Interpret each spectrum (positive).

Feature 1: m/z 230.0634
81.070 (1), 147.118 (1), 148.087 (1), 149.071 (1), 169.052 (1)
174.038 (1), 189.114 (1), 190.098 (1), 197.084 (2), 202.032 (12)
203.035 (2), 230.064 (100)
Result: Ion C13H12NOS+, likely [M+H]+ of C13H11NOS; structure open. tR 4.6 min.
Structure candidates for C13H11NOS [M+H]+, most likely first: CCN1C(=O)c2cccc3c(S)ccc1c23 (in silico) (0.13); something else (0.87)
Peak assignments: 174.038 = C10H8NS+; 202.032 = C11H8NOS+; 230.064 = C13H12NOS+ precursor

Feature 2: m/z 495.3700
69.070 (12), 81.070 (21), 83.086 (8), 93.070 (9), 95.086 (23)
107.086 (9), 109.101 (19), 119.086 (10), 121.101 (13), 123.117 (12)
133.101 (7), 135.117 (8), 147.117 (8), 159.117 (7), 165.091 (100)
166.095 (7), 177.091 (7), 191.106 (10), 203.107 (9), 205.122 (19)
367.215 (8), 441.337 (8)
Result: Ion C29H51O6+, likely [M+H]+ of C29H50O6; structure open. tR 4.9 min.
Peak assignments: 69.070 = C5H9+; 81.070 = C6H9+; 83.086 = C6H11+; 93.070 = C7H9+; 95.086 = C7H11+; 107.086 = C8H11+; 109.101 = C8H13+; 119.086 = C9H11+; 123.117 = C9H15+; 133.101 = C10H13+; 135.117 = C10H15+; 147.117 = C11H15+; 159.117 = C12H15+; 165.091 = C10H13O2+; 177.091 = C11H13O2+; 191.106 = C12H15O2+; 203.107 = C13H15O2+; 205.122 = C13H17O2+; 441.337 = C29H45O3+

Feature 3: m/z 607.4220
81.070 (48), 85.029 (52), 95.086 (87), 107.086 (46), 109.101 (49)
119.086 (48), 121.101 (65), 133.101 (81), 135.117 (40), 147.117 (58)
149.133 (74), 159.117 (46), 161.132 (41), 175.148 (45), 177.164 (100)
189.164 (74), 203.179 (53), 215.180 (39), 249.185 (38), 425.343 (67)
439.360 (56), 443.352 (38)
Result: Ion C35H59O8+, likely [M+H]+ of C35H58O8; structure open. Likely class: Prenol lipids. tR 4.4 min.
Structure candidates for C35H58O8 [M+H]+, most likely first: CC1(C)CC2C3=CCC4C5(C)CCC(O)C(C)(CO)C5CCC4(C)C3(C)CCC2(C)C(OC2OCC(O)C(O)C2O)C1O (0.13); CC1(C)CC2C3=CCC4C5(C)CCC(O)C(C)(CO)C5CCC4(C)C3(C)CCC2(C)C(O)C1OC1OCC(O)C(O)C1O (0.05); something else (0.82)
Peak assignments: 81.070 = C6H9+; 85.029 = C4H5O2+; 95.086 = C7H11+; 107.086 = C8H11+; 109.101 = C8H13+; 119.086 = C9H11+; 133.101 = C10H13+; 135.117 = C10H15+; 147.117 = C11H15+; 149.133 = C11H17+; 159.117 = C12H15+; 161.132 = C12H17+; 175.148 = C13H19+; 177.164 = C13H21+; 189.164 = C14H21+; 203.179 = C15H23+; 215.180 = C16H23+; 249.185 = C16H25O2+; 425.343 = C29H45O2+; 439.360 = C30H47O2+; 443.352 = C29H47O3+

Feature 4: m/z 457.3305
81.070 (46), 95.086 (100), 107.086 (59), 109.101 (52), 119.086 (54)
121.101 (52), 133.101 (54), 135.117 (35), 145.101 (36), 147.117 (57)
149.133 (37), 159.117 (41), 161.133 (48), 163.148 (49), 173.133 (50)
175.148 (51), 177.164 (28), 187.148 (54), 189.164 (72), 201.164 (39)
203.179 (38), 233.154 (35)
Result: Level 3: related to the [M+H-H2O]+ ion of Asiatic Acid, CC1CCC2(C(=O)O)CCC3(C)C(=CCC4C5(C)CC(O)C(O)C(C)(CO)C5CCC43C)C2C1C, with -CH2 (-14.0157 Da). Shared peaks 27, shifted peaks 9. Ion formula C29H45O4+. The link is tentative. tR 4.3 min.
Peak assignments: 81.070 = C6H9+; 95.086 = C7H11+; 107.086 = C8H11+; 109.101 = C8H13+; 119.086 = C9H11+; 133.101 = C10H13+; 135.117 = C10H15+; 145.101 = C11H13+; 147.117 = C11H15+; 149.133 = C11H17+; 159.117 = C12H15+; 161.133 = C12H17+; 163.148 = C12H19+; 173.133 = C13H17+; 175.148 = C13H19+; 177.164 = C13H21+; 187.148 = C14H19+; 189.164 = C14H21+; 201.164 = C15H21+; 203.179 = C15H23+; 233.154 = C15H21O2+

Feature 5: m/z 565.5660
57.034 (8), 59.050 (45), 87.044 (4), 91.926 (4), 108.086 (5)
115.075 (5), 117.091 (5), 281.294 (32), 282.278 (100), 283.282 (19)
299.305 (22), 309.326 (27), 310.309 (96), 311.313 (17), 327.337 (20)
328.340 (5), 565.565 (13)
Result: Ion C36H73N2O2+, likely [M+H]+ of C36H72N2O2; structure open. tR 6.7 min.
Structure candidates for C36H72N2O2 [M+H]+, most likely first: N-[2-(hexadecanoylamino)ethyl]octadecanamide, CCCCCCCCCCCCCCCCCC(=O)NCCNC(=O)CCCCCCCCCCCCCCC (0.56); something else (0.44)
Peak assignments: 57.034 = C3H5O+; 59.050 = C3H7O+; 115.075 = C6H11O2+; 117.091 = C6H13O2+; 281.294 = C18H37N2+; 282.278 = C18H36NO+; 299.305 = C18H39N2O+; 309.326 = C20H41N2+; 310.309 = C20H40NO+; 327.337 = C20H43N2O+; 565.565 = C36H73N2O2+ precursor

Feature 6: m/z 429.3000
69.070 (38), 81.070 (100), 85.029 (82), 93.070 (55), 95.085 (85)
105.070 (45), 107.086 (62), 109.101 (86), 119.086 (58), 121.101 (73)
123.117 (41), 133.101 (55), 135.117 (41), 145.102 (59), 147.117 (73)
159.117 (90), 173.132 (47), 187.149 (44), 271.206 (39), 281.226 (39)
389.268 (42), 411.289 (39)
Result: Ion formula C27H41O4+; adduct and structure open. tR 4.2 min.
Peak assignments: 69.070 = C5H9+; 81.070 = C6H9+; 85.029 = C4H5O2+; 93.070 = C7H9+; 95.085 = C7H11+; 105.070 = C8H9+; 107.086 = C8H11+; 109.101 = C8H13+; 119.086 = C9H11+; 123.117 = C9H15+; 133.101 = C10H13+; 135.117 = C10H15+; 145.102 = C11H13+; 147.117 = C11H15+; 159.117 = C12H15+; 173.132 = C13H17+; 187.149 = C14H19+; 271.206 = C19H27O+; 281.226 = C21H29+; 389.268 = C24H37O4+; 411.289 = C27H39O3+

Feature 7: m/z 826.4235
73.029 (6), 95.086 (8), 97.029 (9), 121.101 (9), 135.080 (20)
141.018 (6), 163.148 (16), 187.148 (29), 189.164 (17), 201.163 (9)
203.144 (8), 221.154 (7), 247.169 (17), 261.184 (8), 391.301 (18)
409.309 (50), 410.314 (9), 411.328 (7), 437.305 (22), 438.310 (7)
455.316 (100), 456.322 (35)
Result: Ion C41H64NO16+, likely [M+NH4]+ of C41H60O16; structure open. tR 4.1 min.
Peak assignments: 73.029 = C3H5O2+; 95.086 = C7H11+; 97.029 = C5H5O2+; 135.080 = C9H11O+; 141.018 = C6H5O4+; 163.148 = C12H19+; 187.148 = C14H19+; 189.164 = C14H21+; 201.163 = C15H21+; 203.144 = C14H19O+; 221.154 = C14H21O2+; 247.169 = C16H23O2+; 261.184 = C17H25O2+; 391.301 = C28H39O+; 409.309 = C28H41O2+; 411.328 = C28H43O2+; 437.305 = C29H41O3+; 455.316 = C29H43O4+

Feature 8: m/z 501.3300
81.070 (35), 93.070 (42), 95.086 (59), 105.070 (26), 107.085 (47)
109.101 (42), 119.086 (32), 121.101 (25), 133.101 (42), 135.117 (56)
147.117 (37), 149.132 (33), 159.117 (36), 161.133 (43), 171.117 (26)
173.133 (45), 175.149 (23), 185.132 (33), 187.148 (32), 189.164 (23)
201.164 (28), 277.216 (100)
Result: Level 4: C27H46N2O5 | [M+Na]+. tR 4.1 min.
Peak assignments: 81.070 = C6H9+; 93.070 = C7H9+; 95.086 = C7H11+; 105.070 = C8H9+; 107.085 = C8H11+; 109.101 = C8H13+; 119.086 = C9H11+; 133.101 = C10H13+; 135.117 = C10H15+; 147.117 = C11H15+; 149.132 = C11H17+; 159.117 = C12H15+; 161.133 = C12H17+; 171.117 = C13H15+; 173.133 = C13H17+; 175.149 = C13H19+; 185.132 = C14H17+; 187.148 = C14H19+; 189.164 = C14H21+; 201.164 = C15H21+

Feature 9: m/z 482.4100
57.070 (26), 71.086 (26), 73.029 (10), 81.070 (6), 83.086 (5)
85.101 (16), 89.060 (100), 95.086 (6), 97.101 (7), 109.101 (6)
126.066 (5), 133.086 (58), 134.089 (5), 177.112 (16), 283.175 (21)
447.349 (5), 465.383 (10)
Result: Ion C25H56NO7+, likely [M+NH4]+ of C25H52O7; structure open. tR 5.6 min.
Structure candidates for C25H52O7 [M+NH4]+, most likely first: CCCCCCCCCCCCCOCCOCCOCCOCCOCCOCCO (0.30); CC(C)CCCCCCCCCCOCCOCCOCCOCCOCCOCCO (0.11); something else (0.59)
Peak assignments: 57.070 = C4H9+; 71.086 = C5H11+; 73.029 = C3H5O2+; 81.070 = C6H9+; 83.086 = C6H11+; 85.101 = C6H13+; 95.086 = C7H11+; 97.101 = C7H13+; 109.101 = C8H13+; 283.175 = C12H27O7+

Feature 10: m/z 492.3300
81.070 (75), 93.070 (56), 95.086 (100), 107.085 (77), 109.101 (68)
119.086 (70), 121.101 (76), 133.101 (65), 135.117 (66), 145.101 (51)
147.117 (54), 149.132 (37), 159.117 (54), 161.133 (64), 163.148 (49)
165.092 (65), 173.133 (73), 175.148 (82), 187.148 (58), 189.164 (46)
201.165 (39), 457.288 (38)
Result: Best ion formula, uncertain: C28H46NO6+. tR 4.3 min.
Peak assignments: 81.070 = C6H9+; 93.070 = C7H9+; 95.086 = C7H11+; 107.085 = C8H11+; 109.101 = C8H13+; 119.086 = C9H11+; 133.101 = C10H13+; 135.117 = C10H15+; 145.101 = C11H13+; 147.117 = C11H15+; 149.132 = C11H17+; 159.117 = C12H15+; 161.133 = C12H17+; 163.148 = C12H19+; 165.092 = C10H13O2+; 173.133 = C13H17+; 175.148 = C13H19+; 187.148 = C14H19+; 189.164 = C14H21+; 201.165 = C15H21+

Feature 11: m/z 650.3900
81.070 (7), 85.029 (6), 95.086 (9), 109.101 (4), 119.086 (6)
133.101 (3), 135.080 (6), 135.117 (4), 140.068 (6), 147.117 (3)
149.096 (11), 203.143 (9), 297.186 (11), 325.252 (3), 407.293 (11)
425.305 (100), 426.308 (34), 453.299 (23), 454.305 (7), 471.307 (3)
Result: Ion formula C35H56NO10+; adduct and structure open. tR 4.7 min.
Peak assignments: 81.070 = C6H9+; 85.029 = C4H5O2+; 95.086 = C7H11+; 119.086 = C9H11+; 135.080 = C9H11O+; 149.096 = C10H13O+; 203.143 = C14H19O+; 297.186 = C20H25O2+; 407.293 = C28H39O2+; 425.305 = C28H41O3+; 453.299 = C29H41O4+

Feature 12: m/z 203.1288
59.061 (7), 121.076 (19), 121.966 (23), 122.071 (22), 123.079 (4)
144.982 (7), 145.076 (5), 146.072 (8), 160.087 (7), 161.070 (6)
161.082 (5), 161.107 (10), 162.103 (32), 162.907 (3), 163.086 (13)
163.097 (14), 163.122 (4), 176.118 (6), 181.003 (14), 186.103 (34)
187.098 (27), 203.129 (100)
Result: Ion formula C11H15N4+; adduct and structure open. tR 7.7 min.
Peak assignments: 59.061 = C2H7N2+; 121.076 = C7H9N2+; 122.071 = C6H8N3+; 145.076 = C9H9N2+; 146.072 = C8H8N3+; 160.087 = C9H10N3+; 161.082 = C8H9N4+; 161.107 = C10H13N2+; 162.103 = C9H12N3+; 163.097 = C8H11N4+; 163.122 = C10H15N2+; 176.118 = C10H14N3+; 186.103 = C11H12N3+; 187.098 = C10H11N4+; 203.129 = C11H15N4+ precursor

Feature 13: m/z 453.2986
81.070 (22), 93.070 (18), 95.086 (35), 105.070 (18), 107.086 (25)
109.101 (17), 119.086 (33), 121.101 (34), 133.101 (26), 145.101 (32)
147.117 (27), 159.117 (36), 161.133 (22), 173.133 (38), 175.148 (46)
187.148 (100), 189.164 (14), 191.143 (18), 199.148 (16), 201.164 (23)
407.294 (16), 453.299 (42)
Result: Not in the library, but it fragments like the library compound (CC1(C(=O)O)CCC2(C)CCC3(C)C(=C2C1)CC(=O)C1C2(C)CCC(=O)C(C)(C)C2CCC13C) offset by -16.0313 = -CH4. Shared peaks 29, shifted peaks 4. Formula C29H40O4, [M+H]+. Treat the relationship as a lead only. tR 4.0 min.
Peak assignments: 81.070 = C6H9+; 93.070 = C7H9+; 95.086 = C7H11+; 105.070 = C8H9+; 107.086 = C8H11+; 109.101 = C8H13+; 119.086 = C9H11+; 133.101 = C10H13+; 145.101 = C11H13+; 147.117 = C11H15+; 159.117 = C12H15+; 161.133 = C12H17+; 173.133 = C13H17+; 175.148 = C13H19+; 187.148 = C14H19+; 189.164 = C14H21+; 199.148 = C15H19+; 407.294 = C28H39O2+; 453.299 = C29H41O4+ precursor

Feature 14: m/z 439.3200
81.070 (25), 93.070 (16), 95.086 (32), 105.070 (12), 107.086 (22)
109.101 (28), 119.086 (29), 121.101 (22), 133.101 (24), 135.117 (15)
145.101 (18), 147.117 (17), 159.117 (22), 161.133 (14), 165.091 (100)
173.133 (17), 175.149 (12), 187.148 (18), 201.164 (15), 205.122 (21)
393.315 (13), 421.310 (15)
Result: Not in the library, but it fragments like a known compound (CC(=CCCC(C)C1CCC2(C)C3=CCC4C(C)(C)C(=O)CCC4(C)C3CCC12C)C(=O)O) offset by -16.0313 = -CH4. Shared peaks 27, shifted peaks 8. Formula C29H42O3, [M+H]+. The formula is firmer than the structure. tR 5.3 min.
Peak assignments: 81.070 = C6H9+; 93.070 = C7H9+; 95.086 = C7H11+; 105.070 = C8H9+; 107.086 = C8H11+; 109.101 = C8H13+; 119.086 = C9H11+; 133.101 = C10H13+; 135.117 = C10H15+; 145.101 = C11H13+; 147.117 = C11H15+; 159.117 = C12H15+; 161.133 = C12H17+; 173.133 = C13H17+; 175.149 = C13H19+; 187.148 = C14H19+; 201.164 = C15H21+; 205.122 = C13H17O2+; 421.310 = C29H41O2+

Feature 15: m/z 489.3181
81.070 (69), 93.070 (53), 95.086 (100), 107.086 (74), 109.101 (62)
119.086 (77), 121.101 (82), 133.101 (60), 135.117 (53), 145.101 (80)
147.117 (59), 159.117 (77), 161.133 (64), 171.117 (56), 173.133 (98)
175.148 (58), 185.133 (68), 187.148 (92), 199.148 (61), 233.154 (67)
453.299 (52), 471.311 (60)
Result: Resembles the [M+H-H2O]+ spectrum of Arjungenin (CC1(C)CCC2(C(=O)O)CCC3(C)C(=CCC4C5(C)CC(O)C(O)C(C)(CO)C5CCC43C)C2C1O, m/z 487.3418); the precursor differs by +O -CH2. 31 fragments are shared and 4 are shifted. Ion formula C29H45O6+. The link is tentative. tR 4.5 min.
Peak assignments: 93.070 = C7H9+; 95.086 = C7H11+; 109.101 = C8H13+; 119.086 = C9H11+; 133.101 = C10H13+; 135.117 = C10H15+; 145.101 = C11H13+; 147.117 = C11H15+; 159.117 = C12H15+; 161.133 = C12H17+; 171.117 = C13H15+; 173.133 = C13H17+; 175.148 = C13H19+; 185.133 = C14H17+; 187.148 = C14H19+; 199.148 = C15H19+; 453.299 = C29H41O4+

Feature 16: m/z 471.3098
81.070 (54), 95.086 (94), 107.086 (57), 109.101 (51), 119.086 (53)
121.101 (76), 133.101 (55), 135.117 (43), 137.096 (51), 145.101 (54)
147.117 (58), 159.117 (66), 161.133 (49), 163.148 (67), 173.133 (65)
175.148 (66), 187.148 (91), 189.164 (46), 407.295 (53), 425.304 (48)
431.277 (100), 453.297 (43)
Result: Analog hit: Arjungenin | CC1(C)CCC2(C(=O)O)CCC3(C)C(=CCC4C5(C)CC(O)C(O)C(C)(CO)C5CCC43C)C2C1O | [M+H-H2O]+ | delta -16.0313 | -CH4. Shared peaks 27, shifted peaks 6. Ion formula C29H43O5+. The scaffold is a hypothesis. tR 4.0 min.
Peak assignments: 95.086 = C7H11+; 107.086 = C8H11+; 109.101 = C8H13+; 119.086 = C9H11+; 133.101 = C10H13+; 135.117 = C10H15+; 145.101 = C11H13+; 147.117 = C11H15+; 159.117 = C12H15+; 161.133 = C12H17+; 163.148 = C12H19+; 173.133 = C13H17+; 175.148 = C13H19+; 187.148 = C14H19+; 189.164 = C14H21+; 425.304 = C28H41O3+; 453.297 = C29H41O4+

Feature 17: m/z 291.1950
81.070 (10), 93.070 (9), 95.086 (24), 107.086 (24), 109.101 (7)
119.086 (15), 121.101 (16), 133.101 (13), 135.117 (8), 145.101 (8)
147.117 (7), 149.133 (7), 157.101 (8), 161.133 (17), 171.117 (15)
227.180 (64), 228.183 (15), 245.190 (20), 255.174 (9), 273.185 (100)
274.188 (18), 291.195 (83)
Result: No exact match. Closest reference: 12,15-dihydroxy-7-methyl-8-oxabicyclo[11.3.0]hexadeca-2,10-dien-9-one, CC1CCCC=CC2CC(O)CC2C(O)C=CC(=O)O1 ([M+H-H2O]+ 263.1642), shifted by +28.0313 (+C2H4). (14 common, 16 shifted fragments) Ion formula C18H27O3+. The link is tentative. tR 4.3 min.
Peak assignments: 81.070 = C6H9+; 93.070 = C7H9+; 95.086 = C7H11+; 107.086 = C8H11+; 109.101 = C8H13+; 119.086 = C9H11+; 133.101 = C10H13+; 135.117 = C10H15+; 145.101 = C11H13+; 147.117 = C11H15+; 149.133 = C11H17+; 157.101 = C12H13+; 161.133 = C12H17+; 171.117 = C13H15+; 227.180 = C17H23+; 245.190 = C17H25O+; 255.174 = C18H23O+; 273.185 = C18H25O2+; 291.195 = C18H27O3+ precursor

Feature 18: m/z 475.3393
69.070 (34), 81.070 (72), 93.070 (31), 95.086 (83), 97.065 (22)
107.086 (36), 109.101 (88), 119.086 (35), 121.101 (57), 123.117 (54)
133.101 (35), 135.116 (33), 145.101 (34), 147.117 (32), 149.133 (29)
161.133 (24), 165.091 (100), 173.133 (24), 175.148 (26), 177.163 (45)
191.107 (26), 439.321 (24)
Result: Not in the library, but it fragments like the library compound (CC(C(O)C=CC(C)(C)O)C1CCC2(C)C3C(=O)C=C4C(CCC(O)C4(C)C)C3(C)CCC12C) offset by +1.9793 = +O -CH2. 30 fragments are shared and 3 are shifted. That gives C29H46O5 ([M+H]+). Treat the relationship as a lead only. tR 5.0 min.
Peak assignments: 69.070 = C5H9+; 81.070 = C6H9+; 93.070 = C7H9+; 95.086 = C7H11+; 97.065 = C6H9O+; 107.086 = C8H11+; 109.101 = C8H13+; 119.086 = C9H11+; 123.117 = C9H15+; 133.101 = C10H13+; 135.116 = C10H15+; 145.101 = C11H13+; 147.117 = C11H15+; 149.133 = C11H17+; 161.133 = C12H17+; 173.133 = C13H17+; 175.148 = C13H19+; 191.107 = C12H15O2+

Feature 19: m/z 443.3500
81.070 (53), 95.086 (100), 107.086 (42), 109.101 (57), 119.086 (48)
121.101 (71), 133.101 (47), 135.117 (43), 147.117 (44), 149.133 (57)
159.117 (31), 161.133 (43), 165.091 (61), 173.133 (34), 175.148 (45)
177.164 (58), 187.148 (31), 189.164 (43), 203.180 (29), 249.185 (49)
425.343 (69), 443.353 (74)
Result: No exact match. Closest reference: 22-Hydoxy-2-hopen-1-one, CC(C)(O)C1CCC2(C)C1CCC1(C)C2CCC2C3(C)C(=O)C=CC(C)(C)C3CCC21C ([M+H]+ 441.3727), shifted by +1.9793 (+O -CH2). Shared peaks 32, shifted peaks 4. Formula C29H46O3, [M+H]+. The scaffold is a hypothesis. tR 5.2 min.
Peak assignments: 81.070 = C6H9+; 95.086 = C7H11+; 107.086 = C8H11+; 109.101 = C8H13+; 119.086 = C9H11+; 133.101 = C10H13+; 135.117 = C10H15+; 147.117 = C11H15+; 149.133 = C11H17+; 159.117 = C12H15+; 161.133 = C12H17+; 173.133 = C13H17+; 175.148 = C13H19+; 177.164 = C13H21+; 187.148 = C14H19+; 189.164 = C14H21+; 203.180 = C15H23+; 425.343 = C29H45O2+; 443.353 = C29H47O3+ precursor

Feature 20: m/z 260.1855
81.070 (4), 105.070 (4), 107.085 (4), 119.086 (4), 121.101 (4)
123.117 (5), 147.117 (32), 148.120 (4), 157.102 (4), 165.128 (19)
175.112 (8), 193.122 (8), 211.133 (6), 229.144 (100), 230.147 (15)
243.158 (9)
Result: Ion C13H26NO4+, likely [M+NH4]+ of C13H22O4; structure open. tR 4.4 min.
Peak assignments: 81.070 = C6H9+; 105.070 = C8H9+; 119.086 = C9H11+; 123.117 = C9H15+; 147.117 = C11H15+; 157.102 = C12H13+; 165.128 = C11H17O+; 175.112 = C12H15O+; 193.122 = C12H17O2+; 211.133 = C12H19O3+; 229.144 = C12H21O4+; 243.158 = C13H23O4+

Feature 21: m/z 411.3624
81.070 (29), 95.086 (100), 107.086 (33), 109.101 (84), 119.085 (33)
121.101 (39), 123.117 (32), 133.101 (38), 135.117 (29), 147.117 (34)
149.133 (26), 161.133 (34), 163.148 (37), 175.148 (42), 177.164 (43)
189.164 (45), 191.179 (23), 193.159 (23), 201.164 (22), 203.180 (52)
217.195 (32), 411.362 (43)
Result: Ion formula C29H47O+; adduct and structure open. tR 5.7 min.
Peak assignments: 81.070 = C6H9+; 95.086 = C7H11+; 107.086 = C8H11+; 109.101 = C8H13+; 119.085 = C9H11+; 123.117 = C9H15+; 133.101 = C10H13+; 135.117 = C10H15+; 147.117 = C11H15+; 149.133 = C11H17+; 161.133 = C12H17+; 163.148 = C12H19+; 175.148 = C13H19+; 177.164 = C13H21+; 189.164 = C14H21+; 191.179 = C14H23+; 193.159 = C13H21O+; 201.164 = C15H21+; 203.180 = C15H23+; 217.195 = C16H25+; 411.362 = C29H47O+ precursor

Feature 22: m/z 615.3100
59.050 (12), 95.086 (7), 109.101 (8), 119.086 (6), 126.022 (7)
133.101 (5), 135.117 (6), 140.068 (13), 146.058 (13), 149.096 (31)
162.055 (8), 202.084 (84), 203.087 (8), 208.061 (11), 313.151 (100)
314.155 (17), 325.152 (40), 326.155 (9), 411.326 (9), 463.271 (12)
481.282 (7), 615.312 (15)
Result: Ion C33H44N4NaO6+, likely [M+Na]+ of C33H44N4O6; structure open. tR 4.4 min.
Structure candidates for C33H44N4O6 [M+Na]+, most likely first: Urobilinogen, CCC1=C(C)C(Cc2[nH]c(Cc3[nH]c(CC4NC(=O)C(C)=C4CC)c(C)c3CCC(=O)O)c(CCC(=O)O)c2C)NC1=O (0.50); CCC1=C(C)C(Cc2[nH]c(Cc3[nH]c(CC4NC(=O)C(CC)=C4C)c(C)c3CCC(=O)O)c(CCC(=O)O)c2C)NC1=O (0.08); something else (0.42)
Peak assignments: 59.050 = C3H7O+; 95.086 = C7H11+; 109.101 = C8H13+; 119.086 = C9H11+; 133.101 = C10H13+; 135.117 = C10H15+; 140.068 = C5H11NNaO2+; 146.058 = C7H9NNaO+; 149.096 = C10H13O+; 162.055 = C9H8NO2+; 208.061 = C10H10NO4+; 615.312 = C33H44N4NaO6+ precursor

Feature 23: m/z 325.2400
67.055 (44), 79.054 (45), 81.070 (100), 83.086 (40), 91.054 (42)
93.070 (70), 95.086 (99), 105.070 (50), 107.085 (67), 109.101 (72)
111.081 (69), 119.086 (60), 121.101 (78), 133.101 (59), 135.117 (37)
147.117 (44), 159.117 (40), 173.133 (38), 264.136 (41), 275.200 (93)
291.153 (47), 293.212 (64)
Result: Ion formula C19H33O4+; adduct and structure open. tR 4.3 min.
Peak assignments: 67.055 = C5H7+; 79.054 = C6H7+; 81.070 = C6H9+; 83.086 = C6H11+; 91.054 = C7H7+; 93.070 = C7H9+; 95.086 = C7H11+; 105.070 = C8H9+; 107.085 = C8H11+; 109.101 = C8H13+; 111.081 = C7H11O+; 119.086 = C9H11+; 133.101 = C10H13+; 135.117 = C10H15+; 147.117 = C11H15+; 159.117 = C12H15+; 173.133 = C13H17+; 275.200 = C18H27O2+; 293.212 = C18H29O3+

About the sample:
Organism or sample type: Mus musculus
Mass spectrometer: Q Exactive
Preparation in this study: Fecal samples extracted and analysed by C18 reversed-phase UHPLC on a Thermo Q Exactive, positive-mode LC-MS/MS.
Run details: medium: regular chow diet; strain: C57BL/6N; method: C18 RP UHPLC, Q Exactive, positive mode; latitude and longitude as deposited: 42.06 N, 87.67 W; treatment: control (no sleep disruption); material: feces; time: day 4 of sleep disruption
Study: ONR MouseStudy
MassIVE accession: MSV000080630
